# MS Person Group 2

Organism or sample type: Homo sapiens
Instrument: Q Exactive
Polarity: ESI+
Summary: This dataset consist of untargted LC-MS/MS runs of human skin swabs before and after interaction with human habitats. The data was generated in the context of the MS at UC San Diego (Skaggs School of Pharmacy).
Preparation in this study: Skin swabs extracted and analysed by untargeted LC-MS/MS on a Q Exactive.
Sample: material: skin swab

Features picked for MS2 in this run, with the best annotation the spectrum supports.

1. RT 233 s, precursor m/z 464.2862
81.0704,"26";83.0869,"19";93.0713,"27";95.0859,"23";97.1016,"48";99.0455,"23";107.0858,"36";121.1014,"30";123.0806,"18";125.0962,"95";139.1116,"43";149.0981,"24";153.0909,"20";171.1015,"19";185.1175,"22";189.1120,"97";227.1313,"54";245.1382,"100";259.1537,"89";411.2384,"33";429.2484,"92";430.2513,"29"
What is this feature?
The ion is C22H42NO9+.
Fragment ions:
81.0704 C6H9+
95.0859 C7H11+
97.1016 C7H13+
107.0858 C8H11+
121.1014 C9H13+
125.0962 C8H13O+
139.1116 C9H15O+
153.0909 C9H13O2+
171.1015 C9H15O3+
185.1175 C10H17O3+
189.1120 C9H17O4+
227.1313 C15H17NO+•
245.1382 C12H21O5+
259.1537 C13H23O5+
411.2384 C22H35O7+ loss of 2 H2O + NH3
429.2484 C22H37O8+ loss of H2O + NH3

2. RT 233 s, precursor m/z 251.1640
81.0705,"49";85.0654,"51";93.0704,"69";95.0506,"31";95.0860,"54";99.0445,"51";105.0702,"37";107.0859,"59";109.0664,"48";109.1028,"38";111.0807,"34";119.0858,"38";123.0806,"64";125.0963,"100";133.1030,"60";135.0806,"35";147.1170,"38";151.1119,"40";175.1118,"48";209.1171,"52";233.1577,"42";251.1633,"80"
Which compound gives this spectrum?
Level 3: related to the [M+H-2H2O]+ ion of 5-hydroxyculmorin, CC1(C)C(O)CCC2(C)C3C(O)CC2(C)C(O)C31, with +O2 (+31.9898 Da). That gives C15H23O3+. The scaffold is a hypothesis.
Fragment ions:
81.0705 C6H9+
85.0654 C5H9O+
93.0704 C7H9+
95.0860 C7H11+
99.0445 C5H7O2+
105.0702 C8H9+
107.0859 C8H11+
111.0807 C7H11O+
119.0858 C9H11+
125.0963 C8H13O+
135.0806 C9H11O+
147.1170 C11H15+
209.1171 C12H17O3+ loss of C3H6
251.1633 C15H23O3+ precursor

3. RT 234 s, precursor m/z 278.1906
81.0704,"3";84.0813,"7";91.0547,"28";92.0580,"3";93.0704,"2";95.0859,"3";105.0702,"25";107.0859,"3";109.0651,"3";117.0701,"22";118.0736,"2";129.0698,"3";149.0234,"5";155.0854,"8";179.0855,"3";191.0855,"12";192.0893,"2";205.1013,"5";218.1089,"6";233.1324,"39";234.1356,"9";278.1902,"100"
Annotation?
The ion is C20H24N+.
Fragment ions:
81.0704 C6H9+
84.0813 C5H10N+
91.0547 C7H7+
93.0704 C7H9+
95.0859 C7H11+
105.0702 C8H9+
107.0859 C8H11+
117.0701 C9H9+
129.0698 C10H9+
155.0854 C12H11+
179.0855 C14H11+ loss of C6H13N
191.0855 C15H11+ loss of C5H13N
205.1013 C16H13+ loss of C4H11N
218.1089 C17H14+•
233.1324 C18H17+ loss of C2H7N
278.1902 C20H24N+ precursor

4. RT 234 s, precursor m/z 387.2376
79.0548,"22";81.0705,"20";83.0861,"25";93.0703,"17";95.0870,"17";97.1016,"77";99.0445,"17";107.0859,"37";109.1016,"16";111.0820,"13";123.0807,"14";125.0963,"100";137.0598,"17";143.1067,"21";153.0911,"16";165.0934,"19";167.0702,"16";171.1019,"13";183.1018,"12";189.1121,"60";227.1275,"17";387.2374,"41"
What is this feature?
The ion is C20H35O7+.
Fragment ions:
79.0548 C6H7+
81.0705 C6H9+
83.0861 C6H11+
93.0703 C7H9+
97.1016 C7H13+
99.0445 C5H7O2+
107.0859 C8H11+
109.1016 C8H13+
125.0963 C8H13O+
137.0598 C8H9O2+
143.1067 C8H15O2+
153.0911 C9H13O2+
167.0702 C9H11O3+
171.1019 C9H15O3+
183.1018 C10H15O3+
189.1121 C9H17O4+
227.1275 C12H19O4+
387.2374 C20H35O7+ precursor

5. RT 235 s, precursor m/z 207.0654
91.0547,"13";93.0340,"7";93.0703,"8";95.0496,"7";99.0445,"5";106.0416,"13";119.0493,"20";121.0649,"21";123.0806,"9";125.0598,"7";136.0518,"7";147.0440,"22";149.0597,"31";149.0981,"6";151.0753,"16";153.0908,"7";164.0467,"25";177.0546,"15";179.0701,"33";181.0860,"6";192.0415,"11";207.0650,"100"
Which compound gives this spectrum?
The ion is C11H11O4+.
Fragment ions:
91.0547 C7H7+
93.0340 C6H5O+
93.0703 C7H9+
95.0496 C6H7O+
99.0445 C5H7O2+
106.0416 C7H6O+•
119.0493 C8H7O+ loss of C3H4O3
121.0649 C8H9O+ loss of C3H2O3
125.0598 C7H9O2+ loss of C4H2O2
136.0518 C8H8O2+•
147.0440 C9H7O2+ loss of C2H4O2
149.0597 C9H9O2+ loss of C2H2O2
151.0753 C9H11O2+ loss of C2O2
164.0467 C9H8O3+•
177.0546 C10H9O3+ loss of CH2O
179.0701 C10H11O3+ loss of CO
192.0415 C10H8O4+•
207.0650 C11H11O4+ precursor

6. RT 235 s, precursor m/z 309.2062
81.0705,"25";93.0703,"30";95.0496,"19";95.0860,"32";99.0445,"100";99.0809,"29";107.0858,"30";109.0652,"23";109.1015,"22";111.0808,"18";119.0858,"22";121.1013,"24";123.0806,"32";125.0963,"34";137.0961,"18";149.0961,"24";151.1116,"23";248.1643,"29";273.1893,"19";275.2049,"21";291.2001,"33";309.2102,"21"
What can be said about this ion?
The ion is C18H29O4+.
Fragment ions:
81.0705 C6H9+
93.0703 C7H9+
95.0496 C6H7O+
95.0860 C7H11+
99.0445 C5H7O2+
99.0809 C6H11O+
107.0858 C8H11+
109.0652 C7H9O+
109.1015 C8H13+
111.0808 C7H11O+
119.0858 C9H11+
121.1013 C9H13+
125.0963 C8H13O+
137.0961 C9H13O+
149.0961 C10H13O+
151.1116 C10H15O+

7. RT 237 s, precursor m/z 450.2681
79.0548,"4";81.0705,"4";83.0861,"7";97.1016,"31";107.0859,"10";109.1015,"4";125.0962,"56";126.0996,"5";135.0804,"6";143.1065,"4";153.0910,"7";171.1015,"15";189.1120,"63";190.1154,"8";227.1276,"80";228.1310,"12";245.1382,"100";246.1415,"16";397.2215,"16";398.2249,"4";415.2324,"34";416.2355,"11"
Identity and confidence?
Tentative composition C21H40NO9+.
Fragment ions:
81.0705 C6H9+
83.0861 C6H11+
97.1016 C7H13+
107.0859 C8H11+
125.0962 C8H13O+
135.0804 C9H11O+
143.1065 C8H15O2+
153.0910 C9H13O2+
171.1015 C9H15O3+
189.1120 C9H17O4+
227.1276 C12H19O4+
245.1382 C12H21O5+
397.2215 C21H33O7+ loss of 2 H2O + NH3
415.2324 C21H35O8+ loss of H2O + NH3

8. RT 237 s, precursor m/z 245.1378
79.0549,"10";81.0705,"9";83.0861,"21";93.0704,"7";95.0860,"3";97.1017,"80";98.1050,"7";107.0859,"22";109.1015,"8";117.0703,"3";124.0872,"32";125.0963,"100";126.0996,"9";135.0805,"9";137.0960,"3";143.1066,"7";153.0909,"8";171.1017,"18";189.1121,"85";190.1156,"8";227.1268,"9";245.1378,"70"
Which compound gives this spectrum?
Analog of Diethyl 2-methyl-3-oxosuccinate (CCOC(=O)C(=O)C(C)C(=O)OCC); mass difference +42.0470, +C3H6. That gives C12H20O5 ([M+H]+). The link is tentative. Possibly an in-source product of 7.
Fragment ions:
79.0549 C6H7+
81.0705 C6H9+
83.0861 C6H11+
93.0704 C7H9+
97.1017 C7H13+
107.0859 C8H11+
109.1015 C8H13+
125.0963 C8H13O+
135.0805 C9H11O+
153.0909 C9H13O2+ loss of C3H8O3
171.1017 C9H15O3+ loss of C3H6O2
189.1121 C9H17O4+ loss of C3H4O
245.1378 C12H21O5+ precursor

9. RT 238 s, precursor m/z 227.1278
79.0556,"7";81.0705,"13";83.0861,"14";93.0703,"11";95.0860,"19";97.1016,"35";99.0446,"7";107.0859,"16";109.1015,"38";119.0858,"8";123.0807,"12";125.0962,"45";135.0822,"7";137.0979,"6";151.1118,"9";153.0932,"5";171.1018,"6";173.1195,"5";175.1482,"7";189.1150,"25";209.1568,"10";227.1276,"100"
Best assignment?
The ion is C12H19O4+. May be an in-source fragment.
Fragment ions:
81.0705 C6H9+
83.0861 C6H11+
93.0703 C7H9+
95.0860 C7H11+
97.1016 C7H13+
99.0446 C5H7O2+
107.0859 C8H11+
109.1015 C8H13+
119.0858 C9H11+
125.0962 C8H13O+
151.1118 C10H15O+ loss of C2H4O3
171.1018 C9H15O3+ loss of C3H4O
227.1276 C12H19O4+ precursor

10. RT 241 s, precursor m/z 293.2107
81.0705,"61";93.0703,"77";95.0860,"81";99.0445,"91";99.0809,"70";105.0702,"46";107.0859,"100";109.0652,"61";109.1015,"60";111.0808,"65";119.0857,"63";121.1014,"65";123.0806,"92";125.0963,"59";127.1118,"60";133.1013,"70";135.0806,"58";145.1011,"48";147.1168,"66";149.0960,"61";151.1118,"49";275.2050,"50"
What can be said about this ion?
The ion is C18H29O3+.
Fragment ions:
81.0705 C6H9+
93.0703 C7H9+
95.0860 C7H11+
99.0445 C5H7O2+
99.0809 C6H11O+
105.0702 C8H9+
107.0859 C8H11+
109.0652 C7H9O+
109.1015 C8H13+
111.0808 C7H11O+
119.0857 C9H11+
121.1014 C9H13+
125.0963 C8H13O+
127.1118 C8H15O+
133.1013 C10H13+
135.0806 C9H11O+
145.1011 C11H13+
147.1168 C11H15+
149.0960 C10H13O+
151.1118 C10H15O+

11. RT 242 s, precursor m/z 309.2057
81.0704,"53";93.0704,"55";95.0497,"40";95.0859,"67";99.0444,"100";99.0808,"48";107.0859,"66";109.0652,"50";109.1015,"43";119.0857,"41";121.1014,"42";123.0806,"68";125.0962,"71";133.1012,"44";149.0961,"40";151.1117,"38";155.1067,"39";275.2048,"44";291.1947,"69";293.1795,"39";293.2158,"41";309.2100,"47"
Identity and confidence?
The ion is C18H29O4+.
Fragment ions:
81.0704 C6H9+
93.0704 C7H9+
95.0497 C6H7O+
95.0859 C7H11+
99.0444 C5H7O2+
99.0808 C6H11O+
107.0859 C8H11+
109.0652 C7H9O+
109.1015 C8H13+
119.0857 C9H11+
121.1014 C9H13+
125.0962 C8H13O+
133.1012 C10H13+
149.0961 C10H13O+
151.1117 C10H15O+
155.1067 C9H15O2+
291.1947 C18H27O3+ loss of H2O
309.2100 C18H29O4+ precursor

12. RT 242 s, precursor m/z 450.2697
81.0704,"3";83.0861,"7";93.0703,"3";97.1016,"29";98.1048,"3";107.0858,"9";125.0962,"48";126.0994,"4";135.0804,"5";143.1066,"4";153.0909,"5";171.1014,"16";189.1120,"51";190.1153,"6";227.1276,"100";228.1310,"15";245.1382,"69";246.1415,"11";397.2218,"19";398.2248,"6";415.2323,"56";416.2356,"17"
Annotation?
Tentative composition C21H40NO9+.
Fragment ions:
83.0861 C6H11+
97.1016 C7H13+
107.0858 C8H11+
125.0962 C8H13O+
135.0804 C9H11O+
143.1066 C8H15O2+
153.0909 C9H13O2+
171.1014 C9H15O3+
189.1120 C9H17O4+
227.1276 C12H19O4+
245.1382 C12H21O5+
397.2218 C21H33O7+ loss of 2 H2O + NH3
415.2323 C21H35O8+ loss of H2O + NH3

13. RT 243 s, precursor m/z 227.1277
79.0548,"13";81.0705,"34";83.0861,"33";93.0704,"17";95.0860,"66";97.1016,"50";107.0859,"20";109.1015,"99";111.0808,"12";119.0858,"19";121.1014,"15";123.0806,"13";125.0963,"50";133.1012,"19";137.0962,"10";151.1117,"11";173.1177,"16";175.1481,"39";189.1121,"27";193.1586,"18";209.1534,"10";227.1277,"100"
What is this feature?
The ion is C12H19O4+. May be an in-source fragment.
Fragment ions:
79.0548 C6H7+
81.0705 C6H9+
83.0861 C6H11+
93.0704 C7H9+
95.0860 C7H11+
97.1016 C7H13+
107.0859 C8H11+
109.1015 C8H13+
111.0808 C7H11O+
119.0858 C9H11+
121.1014 C9H13+
125.0963 C8H13O+
133.1012 C10H13+ loss of C2H6O4
137.0962 C9H13O+ loss of C3H6O3
151.1117 C10H15O+ loss of C2H4O3
173.1177 C9H17O3+ loss of C3H2O
189.1121 C9H17O4+ loss of C3H2
227.1277 C12H19O4+ precursor

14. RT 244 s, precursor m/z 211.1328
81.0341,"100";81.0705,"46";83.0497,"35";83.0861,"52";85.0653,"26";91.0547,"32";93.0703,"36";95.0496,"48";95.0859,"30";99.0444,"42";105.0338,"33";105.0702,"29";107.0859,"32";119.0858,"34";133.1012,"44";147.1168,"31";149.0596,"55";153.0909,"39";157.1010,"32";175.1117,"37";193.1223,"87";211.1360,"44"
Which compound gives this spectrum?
The ion is C12H19O3+.
Fragment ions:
81.0341 C5H5O+
81.0705 C6H9+
83.0497 C5H7O+
83.0861 C6H11+
85.0653 C5H9O+
91.0547 C7H7+
93.0703 C7H9+
95.0496 C6H7O+
95.0859 C7H11+
99.0444 C5H7O2+
105.0338 C7H5O+
105.0702 C8H9+
107.0859 C8H11+
119.0858 C9H11+ loss of C3H8O3
133.1012 C10H13+ loss of C2H6O3
147.1168 C11H15+ loss of CH2O2 + H2O
149.0596 C9H9O2+ loss of C3H10O
153.0909 C9H13O2+ loss of C3H6O
157.1010 C12H13+ loss of 3 H2O
175.1117 C12H15O+ loss of 2 H2O
193.1223 C12H17O2+ loss of H2O

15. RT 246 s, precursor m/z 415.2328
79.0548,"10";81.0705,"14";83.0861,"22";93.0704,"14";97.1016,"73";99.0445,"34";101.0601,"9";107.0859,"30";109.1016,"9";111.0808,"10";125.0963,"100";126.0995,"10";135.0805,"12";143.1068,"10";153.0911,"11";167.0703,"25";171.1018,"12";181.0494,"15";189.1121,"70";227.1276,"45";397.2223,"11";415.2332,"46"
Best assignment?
The ion is C21H35O8+. May be an in-source fragment.
Fragment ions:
79.0548 C6H7+
81.0705 C6H9+
83.0861 C6H11+
93.0704 C7H9+
97.1016 C7H13+
99.0445 C5H7O2+
101.0601 C5H9O2+
107.0859 C8H11+
109.1016 C8H13+
111.0808 C7H11O+
125.0963 C8H13O+
135.0805 C9H11O+
143.1068 C8H15O2+
153.0911 C9H13O2+
167.0703 C9H11O3+
171.1018 C9H15O3+
181.0494 C9H9O4+
189.1121 C9H17O4+
227.1276 C12H19O4+
397.2223 C21H33O7+ loss of H2O
415.2332 C21H35O8+ precursor

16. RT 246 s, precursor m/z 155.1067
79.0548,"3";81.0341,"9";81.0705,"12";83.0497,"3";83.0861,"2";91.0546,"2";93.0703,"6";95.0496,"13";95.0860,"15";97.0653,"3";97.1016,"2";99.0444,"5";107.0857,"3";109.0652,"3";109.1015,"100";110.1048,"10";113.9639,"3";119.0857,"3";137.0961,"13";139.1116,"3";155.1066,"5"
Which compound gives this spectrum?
The ion is C9H15O2+.
Fragment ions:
81.0341 C5H5O+ loss of C4H10O
81.0705 C6H9+ loss of C3H6O2
93.0703 C7H9+ loss of C2H6O2
95.0496 C6H7O+ loss of C3H8O
95.0860 C7H11+ loss of C2H4O2
99.0444 C5H7O2+ loss of C4H8
109.1015 C8H13+ loss of CH2O2
137.0961 C9H13O+ loss of H2O
155.1066 C9H15O2+ precursor

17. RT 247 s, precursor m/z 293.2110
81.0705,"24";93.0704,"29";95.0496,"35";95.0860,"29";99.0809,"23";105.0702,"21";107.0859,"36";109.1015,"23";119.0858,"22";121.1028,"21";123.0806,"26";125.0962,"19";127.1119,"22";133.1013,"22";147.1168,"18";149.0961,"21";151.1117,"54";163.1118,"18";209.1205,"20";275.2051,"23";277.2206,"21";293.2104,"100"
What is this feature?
The ion is C18H29O3+.
Fragment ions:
81.0705 C6H9+
93.0704 C7H9+
95.0496 C6H7O+
95.0860 C7H11+
99.0809 C6H11O+
105.0702 C8H9+
107.0859 C8H11+
109.1015 C8H13+
119.0858 C9H11+
125.0962 C8H13O+
127.1119 C8H15O+
133.1013 C10H13+
147.1168 C11H15+
149.0961 C10H13O+
151.1117 C10H15O+
163.1118 C11H15O+
293.2104 C18H29O3+ precursor

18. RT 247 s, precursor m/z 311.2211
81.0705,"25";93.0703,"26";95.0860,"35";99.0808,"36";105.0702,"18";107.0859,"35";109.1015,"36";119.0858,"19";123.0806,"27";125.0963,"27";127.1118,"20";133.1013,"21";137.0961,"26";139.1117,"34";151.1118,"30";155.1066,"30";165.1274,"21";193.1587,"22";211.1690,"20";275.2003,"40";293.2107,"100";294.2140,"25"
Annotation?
The ion is C18H31O4+.
Fragment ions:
81.0705 C6H9+
93.0703 C7H9+
95.0860 C7H11+
99.0808 C6H11O+
105.0702 C8H9+
107.0859 C8H11+
109.1015 C8H13+
119.0858 C9H11+
125.0963 C8H13O+
127.1118 C8H15O+
133.1013 C10H13+
137.0961 C9H13O+
139.1117 C9H15O+
151.1118 C10H15O+
155.1066 C9H15O2+
165.1274 C11H17O+
193.1587 C13H21O+
211.1690 C13H23O2+
275.2003 C18H27O2+ loss of 2 H2O
293.2107 C18H29O3+ loss of H2O

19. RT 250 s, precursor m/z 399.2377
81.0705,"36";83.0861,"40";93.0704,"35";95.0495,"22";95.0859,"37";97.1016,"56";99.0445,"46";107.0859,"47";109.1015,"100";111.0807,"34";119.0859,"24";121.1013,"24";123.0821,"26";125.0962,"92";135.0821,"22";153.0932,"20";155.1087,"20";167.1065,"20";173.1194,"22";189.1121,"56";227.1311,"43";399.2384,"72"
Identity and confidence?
The ion is C21H35O7+.
Fragment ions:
81.0705 C6H9+
83.0861 C6H11+
93.0704 C7H9+
95.0495 C6H7O+
95.0859 C7H11+
97.1016 C7H13+
99.0445 C5H7O2+
107.0859 C8H11+
109.1015 C8H13+
111.0807 C7H11O+
119.0859 C9H11+
121.1013 C9H13+
125.0962 C8H13O+
167.1065 C10H15O2+
189.1121 C9H17O4+
399.2384 C21H35O7+ precursor

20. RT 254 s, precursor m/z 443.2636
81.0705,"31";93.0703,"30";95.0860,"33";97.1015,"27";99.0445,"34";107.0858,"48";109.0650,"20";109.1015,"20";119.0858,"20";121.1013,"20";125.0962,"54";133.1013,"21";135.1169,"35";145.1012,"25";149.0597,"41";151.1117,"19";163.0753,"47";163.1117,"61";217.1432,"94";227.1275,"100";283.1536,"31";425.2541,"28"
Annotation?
Tentative composition C23H39O8+.
Fragment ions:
81.0705 C6H9+
93.0703 C7H9+
95.0860 C7H11+
97.1015 C7H13+
99.0445 C5H7O2+
107.0858 C8H11+
109.0650 C7H9O+
109.1015 C8H13+
119.0858 C9H11+
121.1013 C9H13+
125.0962 C8H13O+
133.1013 C10H13+
135.1169 C10H15+
145.1012 C11H13+
149.0597 C9H9O2+
151.1117 C10H15O+
163.0753 C10H11O2+
163.1117 C11H15O+
217.1432 C11H21O4+
227.1275 C12H19O4+
283.1536 C15H23O5+
425.2541 C23H37O7+ loss of H2O
